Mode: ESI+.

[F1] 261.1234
117.0339/36 [C8H5O+],
145.0284/100 [C9H5O2+],
149.0599/28 [C9H9O2+],
175.0857/10 [C10H11N2O+ (loss of C4H6O2)],
177.0544/94 [C10H9O3+ (loss of C4H8N2)],
189.1024/26 [C11H13N2O+ (loss of C3H4O2)],
217.1347/14,
243.1122/13 [C14H15N2O2+ (loss of H2O)],
248.0921/29,
261.1235/78 [C14H17N2O3+ (precursor)]
Assignment: Ion formula C14H17N2O3+; adduct and structure open. RT 121 s.

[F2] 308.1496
122.0965/13 [C8H12N+],
132.0807/50 [C9H10N+],
140.1071/100 [C8H14NO+],
151.0397/26 [C8H7O3+],
159.0922/6,
177.0547/12 [C10H9O3+],
178.0871/12 [C10H12NO2+],
205.0977/10,
206.1181/29 [C12H16NO2+],
308.1496/58 [C16H22NO5+ (precursor)]
Assignment: Ion C16H22NO5+, likely [M+H]+ of C16H21NO5; structure open. Likely class: Benzene and substituted derivatives. RT 122 s.
Candidates for C16H21NO5 [M+H]+, with the chance of each: COc1cc(C(=O)OC2CC3CC(O)C(C2)N3C)ccc1O (in silico) (0.05); COc1ccc(C(=O)OC2CC3CC(O)C(C2)N3C)cc1O (in silico) (0.05); not listed (0.90)

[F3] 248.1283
91.0545/27 [C7H7+],
93.0700/62 [C7H9+],
94.0741/4,
95.0512/5,
105.0445/16,
110.0966/54 [C7H12N+],
121.0286/99 [C7H5O2+],
122.0316/9,
246.1135/6,
248.1281/100 [C14H18NO3+ (precursor)]
Assignment: Ion C14H18NO3+, likely [M+H]+ of C14H17NO3; structure open. Likely class: Benzene and substituted derivatives. RT 132 s.
Candidates for C14H17NO3 [M+H]+, with the chance of each: [(1S,5R)-8-azabicyclo[3.2.1]octan-3-yl] 4-hydroxybenzoate, O=C(OC1CC2CCC(C1)N2)c1ccc(O)cc1 (in silico) (0.10); O=C(OC1CC2CCC(C1)N2)c1cccc(O)c1 (in silico) (0.06); O=C(OC1CC2CCC(C1)N2)c1ccccc1O (in silico) (0.03); not listed (0.81)

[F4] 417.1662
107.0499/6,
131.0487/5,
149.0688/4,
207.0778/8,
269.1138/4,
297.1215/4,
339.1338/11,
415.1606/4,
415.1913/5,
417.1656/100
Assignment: No confident match or formula. RT 138 s.

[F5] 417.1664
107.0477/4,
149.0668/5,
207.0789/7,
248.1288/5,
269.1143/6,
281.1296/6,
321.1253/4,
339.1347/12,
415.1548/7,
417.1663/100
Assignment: No confident match or formula. RT 139 s.

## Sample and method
Source given for the study: food metagenome
Acquired on: maXis
Sample: method: C18 reverse phase UHPLC, ESI positive, Bruker maXis impact HD; setting: solid material, frozen; extract: ethanol-water (19:1); food category: food_source_plant; material: paprika_ground
Project: GFOP - Food - Beverage - Data set 1
Accession: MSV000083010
